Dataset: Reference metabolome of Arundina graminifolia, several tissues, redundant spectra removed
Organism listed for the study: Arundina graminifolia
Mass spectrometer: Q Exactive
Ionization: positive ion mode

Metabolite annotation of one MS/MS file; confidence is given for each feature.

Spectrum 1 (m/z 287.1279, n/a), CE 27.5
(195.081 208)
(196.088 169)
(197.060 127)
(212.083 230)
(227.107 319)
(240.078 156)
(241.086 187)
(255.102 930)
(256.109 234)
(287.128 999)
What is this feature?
Likely formula C17H18O4 ([M+H]+, ion C17H19O4+).
Peak assignments: 287.128: C17H19O4+ (precursor); 256.109: C16H16O3+•; 255.102: C16H15O3+ (CH4O lost); 241.086: C15H13O3+ (C2H6O lost); 240.078: C15H12O3+•; 227.107: C15H15O2+ (C2H4O2 lost); 212.083: C14H12O2+•; 197.060: C13H9O2+ (C4H10O2 lost); 196.088: C14H12O+•; 195.081: C14H11O+ (C3H8O3 lost)

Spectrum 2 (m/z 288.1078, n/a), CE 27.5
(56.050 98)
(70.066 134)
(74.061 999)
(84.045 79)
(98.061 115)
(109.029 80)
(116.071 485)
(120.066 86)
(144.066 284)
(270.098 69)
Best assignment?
The ion is C12H18NO7+. Class: Carboxylic acids and derivatives.
Peak assignments: 270.098: C12H16NO6+ (H2O lost); 144.066: C6H10NO3+; 120.066: C4H10NO3+; 116.071: C5H10NO2+; 109.029: C6H5O2+; 98.061: C5H8NO+; 84.045: C4H6NO+; 74.061: C3H8NO+; 70.066: C4H8N+; 56.050: C3H6N+

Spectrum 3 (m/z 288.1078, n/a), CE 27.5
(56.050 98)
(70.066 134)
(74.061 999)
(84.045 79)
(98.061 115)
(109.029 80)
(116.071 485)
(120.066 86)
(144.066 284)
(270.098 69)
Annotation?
The ion is C12H18NO7+. Class: Carboxylic acids and derivatives.
Peak assignments: 270.098: C12H16NO6+ (H2O lost); 144.066: C6H10NO3+; 120.066: C4H10NO3+; 116.071: C5H10NO2+; 109.029: C6H5O2+; 98.061: C5H8NO+; 84.045: C4H6NO+; 74.061: C3H8NO+; 70.066: C4H8N+; 56.050: C3H6N+

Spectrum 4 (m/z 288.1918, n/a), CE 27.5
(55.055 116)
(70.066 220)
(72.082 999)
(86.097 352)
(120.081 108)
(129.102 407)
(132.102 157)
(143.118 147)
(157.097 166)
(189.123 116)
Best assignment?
Likely formula C13H25N3O4 ([M+H]+, ion C13H26N3O4+).
Peak assignments: 189.123: C8H17N2O3+ (C5H9NO lost); 157.097: C7H13N2O2+; 143.118: C7H15N2O+; 132.102: C6H14NO2+; 129.102: C6H13N2O+; 120.081: C8H10N+; 86.097: C5H12N+; 72.082: C4H10N+; 70.066: C4H8N+; 55.055: C4H7+
Chance of each structure for C13H25N3O4 [M+H]+: Gly-Ile-Val, CCC(C)C(NC(=O)CN)C(=O)NC(C(=O)O)C(C)C 0.07; Gly-Val-Ile, CCC(C)C(NC(=O)C(NC(=O)CN)C(C)C)C(=O)O 0.06; none of these 0.87

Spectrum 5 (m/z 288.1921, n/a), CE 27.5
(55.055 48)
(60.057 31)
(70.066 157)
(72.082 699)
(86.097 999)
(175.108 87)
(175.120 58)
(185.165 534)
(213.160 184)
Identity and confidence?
Likely formula C13H25N3O4 ([M+H]+, ion C13H26N3O4+). Class: Polypeptides.
Peak assignments: 213.160: C11H21N2O2+ (C2H5NO2 lost); 185.165: C10H21N2O+; 175.108: C7H15N2O3+; 86.097: C5H12N+; 72.082: C4H10N+; 70.066: C4H8N+; 55.055: C4H7+
Chance of each structure for C13H25N3O4 [M+H]+: Ile-Val-Gly, CCC(C)C(N)C(=O)NC(C(=O)NCC(=O)O)C(C)C 0.43; Val-Ile-Gly, CCC(C)C(NC(=O)C(N)C(C)C)C(=O)NCC(=O)O 0.04; none of these 0.53

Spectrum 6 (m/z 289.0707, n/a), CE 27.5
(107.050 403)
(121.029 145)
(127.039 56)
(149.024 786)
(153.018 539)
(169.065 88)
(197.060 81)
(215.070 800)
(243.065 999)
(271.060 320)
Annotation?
Neutral formula C15H12O6 ([M+H]+); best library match Dihydrokaempferol, SMILES Oc1cc(O)c2c(c1)OC(c1ccc(O)cc1)C(O)C2=O. (Phenylpropanoids and polyketides / Flavonoids).
Peak assignments: 271.060: C15H11O5+ (H2O lost); 243.065: C14H11O4+ (CH2O2 lost); 215.070: C13H11O3+ (C2H2O3 lost); 197.060: C13H9O2+ (C2H4O4 lost); 153.018: C7H5O4+; 149.024: C8H5O3+; 121.029: C7H5O2+; 107.050: C7H7O+

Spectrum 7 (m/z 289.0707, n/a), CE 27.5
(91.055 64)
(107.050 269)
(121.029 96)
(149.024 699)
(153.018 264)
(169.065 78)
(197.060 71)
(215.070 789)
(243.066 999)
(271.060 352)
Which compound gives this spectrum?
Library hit: Dihydrokaempferol; C15H12O6; [M+H]+; O=C1c2c(O)cc(O)cc2OC(c2ccc(O)cc2)C1O. Ambiguous: Maesopsin (O=C1c2c(O)cc(O)cc2OC1(O)Cc1ccc(O)cc1) fits too. Class: Flavonoids.
Peak assignments: 271.060: C15H11O5+ (H2O lost); 243.066: C14H11O4+ (CH2O2 lost); 215.070: C13H11O3+ (C2H2O3 lost); 197.060: C13H9O2+ (C2H4O4 lost); 153.018: C7H5O4+; 149.024: C8H5O3+; 121.029: C7H5O2+; 107.050: C7H7O+

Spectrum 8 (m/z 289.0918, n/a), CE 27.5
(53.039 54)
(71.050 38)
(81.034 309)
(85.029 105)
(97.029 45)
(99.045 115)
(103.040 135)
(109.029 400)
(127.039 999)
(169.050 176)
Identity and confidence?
The ion is C12H17O8+.
Peak assignments: 169.050: C8H9O4+; 127.039: C6H7O3+; 109.029: C6H5O2+; 103.040: C4H7O3+; 99.045: C5H7O2+; 97.029: C5H5O2+; 85.029: C4H5O2+; 81.034: C5H5O+; 53.039: C4H5+

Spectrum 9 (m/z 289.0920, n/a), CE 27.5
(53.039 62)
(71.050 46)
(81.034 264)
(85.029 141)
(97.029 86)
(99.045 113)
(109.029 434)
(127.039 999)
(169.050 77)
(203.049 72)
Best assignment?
The ion is C12H17O8+.
Peak assignments: 169.050: C8H9O4+; 127.039: C6H7O3+; 109.029: C6H5O2+; 99.045: C5H7O2+; 97.029: C5H5O2+; 85.029: C4H5O2+; 81.034: C5H5O+; 71.050: C4H7O+; 53.039: C4H5+

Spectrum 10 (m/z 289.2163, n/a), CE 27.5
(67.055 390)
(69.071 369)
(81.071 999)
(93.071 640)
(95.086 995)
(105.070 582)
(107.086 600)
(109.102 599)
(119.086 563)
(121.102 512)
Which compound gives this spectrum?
The ion is C19H29O2+.
Peak assignments: 121.102: C9H13+; 119.086: C9H11+; 109.102: C8H13+; 107.086: C8H11+; 105.070: C8H9+; 95.086: C7H11+; 93.071: C7H9+; 81.071: C6H9+; 69.071: C5H9+; 67.055: C5H7+

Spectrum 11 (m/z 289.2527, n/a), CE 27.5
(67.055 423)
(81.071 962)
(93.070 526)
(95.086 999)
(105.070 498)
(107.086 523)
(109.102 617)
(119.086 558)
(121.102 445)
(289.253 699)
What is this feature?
The ion is C20H33O+.
Peak assignments: 289.253: C20H33O+ (precursor); 121.102: C9H13+; 119.086: C9H11+; 109.102: C8H13+; 107.086: C8H11+; 105.070: C8H9+; 95.086: C7H11+; 93.070: C7H9+; 81.071: C6H9+; 67.055: C5H7+

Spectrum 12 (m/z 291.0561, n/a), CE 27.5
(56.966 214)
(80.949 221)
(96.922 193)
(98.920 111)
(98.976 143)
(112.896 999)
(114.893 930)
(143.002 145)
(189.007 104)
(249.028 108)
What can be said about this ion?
Unknown.

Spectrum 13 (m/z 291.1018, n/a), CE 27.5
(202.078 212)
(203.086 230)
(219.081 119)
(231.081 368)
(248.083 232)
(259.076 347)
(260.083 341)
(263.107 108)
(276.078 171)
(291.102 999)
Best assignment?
The ion is C19H15O3+.
Peak assignments: 291.102: C19H15O3+ (precursor); 276.078: C18H12O3+•; 263.107: C18H15O2+ (CO lost); 260.083: C18H12O2+•; 259.076: C18H11O2+ (CH4O lost); 248.083: C17H12O2+•; 231.081: C17H11O+ (C2H4O2 lost); 219.081: C16H11O+ (C3H4O2 lost); 203.086: C16H11+ (C3H4O3 lost); 202.078: C16H10+•

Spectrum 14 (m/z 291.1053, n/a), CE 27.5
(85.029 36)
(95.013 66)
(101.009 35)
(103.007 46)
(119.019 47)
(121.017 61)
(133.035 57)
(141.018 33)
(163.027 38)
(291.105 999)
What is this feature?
Unassigned.

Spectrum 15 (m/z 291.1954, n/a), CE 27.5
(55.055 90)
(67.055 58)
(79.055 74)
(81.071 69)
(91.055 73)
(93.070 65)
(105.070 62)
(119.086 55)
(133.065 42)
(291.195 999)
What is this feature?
The ion is C18H27O3+.
Peak assignments: 291.195: C18H27O3+ (precursor); 133.065: C9H9O+; 119.086: C9H11+; 105.070: C8H9+; 93.070: C7H9+; 91.055: C7H7+; 81.071: C6H9+; 79.055: C6H7+; 67.055: C5H7+; 55.055: C4H7+

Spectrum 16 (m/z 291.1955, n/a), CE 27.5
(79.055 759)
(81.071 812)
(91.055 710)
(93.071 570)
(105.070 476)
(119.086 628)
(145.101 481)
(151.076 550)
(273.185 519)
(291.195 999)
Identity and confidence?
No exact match. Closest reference: FA 18:3;O2 ([M+H-H2O]+ 293.2111), shifted by -2.0157 (-H2). (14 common, 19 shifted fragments) That gives C18H27O3+. Treat the relationship as a lead only.
Peak assignments: 291.195: C18H27O3+ (precursor); 273.185: C18H25O2+ (H2O lost); 145.101: C11H13+; 119.086: C9H11+; 105.070: C8H9+; 93.071: C7H9+; 91.055: C7H7+; 81.071: C6H9+; 79.055: C6H7+

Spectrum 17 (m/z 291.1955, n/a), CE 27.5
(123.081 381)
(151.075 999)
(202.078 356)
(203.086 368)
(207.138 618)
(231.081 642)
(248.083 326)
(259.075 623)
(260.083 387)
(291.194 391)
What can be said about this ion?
The ion is C18H27O3+.
Peak assignments: 291.194: C18H27O3+ (precursor); 207.138: C13H19O2+ (C5H8O lost); 151.075: C9H11O2+; 123.081: C8H11O+
Chance of each structure for C18H26O3 [M+H]+: oxabolone, CC12CCC3C4CCC(=O)C(O)=C4CCC3C1CCC2O 0.26; Inocoterone acetate, CCC1=C2CCC3(C)C(OC(C)=O)CCC3C2CCC1=O 0.10; COc1ccc(OC)c(CC=C(C)CCC2OC2(C)C)c1 0.05; none of these 0.59

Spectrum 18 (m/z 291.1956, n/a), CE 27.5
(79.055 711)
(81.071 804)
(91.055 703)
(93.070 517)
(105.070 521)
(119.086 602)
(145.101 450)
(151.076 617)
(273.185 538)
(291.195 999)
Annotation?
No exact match. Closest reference: FA 18:3;O2 ([M+H-H2O]+ 293.2111), shifted by -2.0157 (-H2). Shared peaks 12, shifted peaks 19. Ion formula C18H27O3+. The link is tentative.
Peak assignments: 291.195: C18H27O3+ (precursor); 273.185: C18H25O2+ (H2O lost); 145.101: C11H13+; 119.086: C9H11+; 105.070: C8H9+; 93.070: C7H9+; 91.055: C7H7+; 81.071: C6H9+; 79.055: C6H7+

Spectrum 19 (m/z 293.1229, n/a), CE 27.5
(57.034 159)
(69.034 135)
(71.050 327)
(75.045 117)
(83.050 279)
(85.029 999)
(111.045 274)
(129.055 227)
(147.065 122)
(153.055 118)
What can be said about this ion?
The ion is C12H21O8+.
Peak assignments: 153.055: C8H9O3+; 147.065: C6H11O4+; 129.055: C6H9O3+; 111.045: C6H7O2+; 85.029: C4H5O2+; 83.050: C5H7O+; 75.045: C3H7O2+; 71.050: C4H7O+; 69.034: C4H5O+; 57.034: C3H5O+

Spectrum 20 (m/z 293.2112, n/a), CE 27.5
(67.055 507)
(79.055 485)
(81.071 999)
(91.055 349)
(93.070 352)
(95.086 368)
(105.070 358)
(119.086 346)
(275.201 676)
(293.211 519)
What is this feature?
The ion is C18H29O3+. Class: Fatty Acyls.
Peak assignments: 293.211: C18H29O3+ (precursor); 275.201: C18H27O2+ (H2O lost); 119.086: C9H11+; 105.070: C8H9+; 95.086: C7H11+; 93.070: C7H9+; 91.055: C7H7+; 81.071: C6H9+; 79.055: C6H7+; 67.055: C5H7+
